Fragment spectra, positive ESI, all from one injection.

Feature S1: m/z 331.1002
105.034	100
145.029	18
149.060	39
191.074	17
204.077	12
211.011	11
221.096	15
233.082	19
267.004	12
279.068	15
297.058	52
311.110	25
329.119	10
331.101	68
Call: Ion C12H20NaO9+, likely [M+Na]+ of C12H20O9; structure open. This ion alone may not settle the call. Confidence 0.90. Eluted at 1.5 min.
Peak assignments: 105.034 C7H5O+; 145.029 C9H5O2+; 149.060 C9H9O2+; 331.101 C12H20NaO9+ (precursor)

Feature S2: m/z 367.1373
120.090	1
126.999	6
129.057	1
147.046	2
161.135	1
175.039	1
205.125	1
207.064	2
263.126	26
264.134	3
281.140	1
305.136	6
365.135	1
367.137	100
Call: Ion C16H24NaO8+, likely [M+Na]+ of C16H24O8; structure open. Confidence 0.96. Eluted at 1.9 min.
Peak assignments: 126.999 C3H4NaO4+; 305.136 C15H22NaO5+; 367.137 C16H24NaO8+ (precursor)

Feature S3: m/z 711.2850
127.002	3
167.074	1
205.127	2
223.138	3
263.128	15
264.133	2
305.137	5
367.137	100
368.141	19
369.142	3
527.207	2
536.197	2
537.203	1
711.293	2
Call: Ion formula C32H48NaO16+; adduct and structure open. Class: Carboxylic acids and derivatives. Confidence 0.98. Eluted at 1.9 min.
Peak assignments: 263.128 C15H19O4+

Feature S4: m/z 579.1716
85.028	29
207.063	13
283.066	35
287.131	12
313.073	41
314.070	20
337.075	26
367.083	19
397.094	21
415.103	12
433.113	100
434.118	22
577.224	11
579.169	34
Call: Vitexin-2''-O-rhamnoside, CC1OC(OC2C(c3c(O)cc(O)c4c(=O)cc(-c5ccc(O)cc5)oc34)OC(CO)C(O)C2O)C(O)C(O)C1O or a close isomer (C27H30O14, [M+H]+). Confidence 0.93. Eluted at 2.3 min.
Peak assignments: 85.028 C4H5O2+; 283.066 C9H15O10+; 337.075 C12H17O11+; 367.083 C20H15O7+; 415.103 C21H19O9+; 433.113 C21H21O10+; 579.169 C27H31O14+ (precursor)
Candidates for C27H30O14 [M+H]+, with the chance of each: Vitexin-2''-O-rhamnoside, CC1OC(OC2C(c3c(O)cc(O)c4c(=O)cc(-c5ccc(O)cc5)oc34)OC(CO)C(O)C2O)C(O)C(O)C1O (0.46); isovitexin 2''-O-rhamnoside, CC1OC(OC2C(c3c(O)cc4oc(-c5ccc(O)cc5)cc(=O)c4c3O)OC(CO)C(O)C2O)C(O)C(O)C1O (0.03); none of these (0.51)

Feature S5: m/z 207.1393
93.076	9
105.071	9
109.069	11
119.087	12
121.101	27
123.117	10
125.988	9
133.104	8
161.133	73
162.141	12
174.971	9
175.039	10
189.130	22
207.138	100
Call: Ion formula C13H19O2+; adduct and structure open. Possibly formed in the source. Confidence 0.93. Eluted at 2.6 min.
Peak assignments: 105.071 C8H9+; 121.101 C9H13+; 123.117 C9H15+; 161.133 C12H17+; 207.138 C13H19O2+ (precursor)

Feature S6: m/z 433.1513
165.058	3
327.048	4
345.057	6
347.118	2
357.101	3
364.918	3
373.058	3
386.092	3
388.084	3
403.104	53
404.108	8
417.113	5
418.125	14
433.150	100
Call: Ion C22H25O9+, likely [M+H]+ of C22H24O9; structure open. Confidence 0.92. Eluted at 5.5 min.
Peak assignments: 345.057 C17H13O8+; 403.104 C20H19O9+; 433.150 C22H25O9+ (precursor)

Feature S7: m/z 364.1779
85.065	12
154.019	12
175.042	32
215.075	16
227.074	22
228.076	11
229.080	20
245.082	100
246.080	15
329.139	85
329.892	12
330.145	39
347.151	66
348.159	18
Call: Ion formula C19H26NO6+; adduct and structure open. Class: Coumarins and derivatives. Confidence 1.00. Eluted at 5.9 min.
Peak assignments: 85.065 C5H9O+; 245.082 C14H13O4+; 329.139 C19H21O5+; 347.151 C19H23O6+

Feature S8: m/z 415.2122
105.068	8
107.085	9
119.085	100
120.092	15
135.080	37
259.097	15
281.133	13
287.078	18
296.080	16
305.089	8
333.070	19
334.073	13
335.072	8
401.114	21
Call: Ion formula C24H31O6+; adduct and structure open. Confidence 0.91. Eluted at 6.1 min.
Peak assignments: 107.085 C8H11+; 119.085 C9H11+; 135.080 C9H11O+; 259.097 C15H15O4+; 281.133 C22H17+

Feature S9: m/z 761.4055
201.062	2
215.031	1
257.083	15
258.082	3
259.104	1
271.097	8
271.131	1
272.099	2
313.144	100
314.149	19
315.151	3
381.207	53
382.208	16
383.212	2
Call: Ion formula C48H57O8+; adduct and structure open. Confidence 0.98. Eluted at 9.3 min.
Peak assignments: 257.083 C15H13O4+; 271.097 C16H15O4+; 313.144 C19H21O4+; 381.207 C24H29O4+

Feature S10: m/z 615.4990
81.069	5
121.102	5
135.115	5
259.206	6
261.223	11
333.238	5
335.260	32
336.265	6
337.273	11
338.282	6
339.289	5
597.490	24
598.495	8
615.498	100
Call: Ion C39H67O5+, likely [M+H]+ of C39H66O5; structure open. Class: Glycerolipids. Confidence 0.93. Eluted at 12.5 min.
Peak assignments: 81.069 C6H9+; 121.102 C9H13+; 259.206 C18H27O+; 261.223 C18H29O+; 335.260 C21H35O3+; 337.273 C21H37O3+; 339.289 C21H39O3+; 597.490 C39H65O4+; 615.498 C39H67O5+ (precursor)

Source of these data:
Species: Citrus sinensis
MS platform: maXis 4G
Preparation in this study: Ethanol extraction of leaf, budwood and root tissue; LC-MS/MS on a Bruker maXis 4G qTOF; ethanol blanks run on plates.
Sample: extract: ethanol; strain: Hamlin scion; setting: orchard grove; material: Leaf; genotype: rootstock Swingle; health: Survivor; disease rating: 1
Project: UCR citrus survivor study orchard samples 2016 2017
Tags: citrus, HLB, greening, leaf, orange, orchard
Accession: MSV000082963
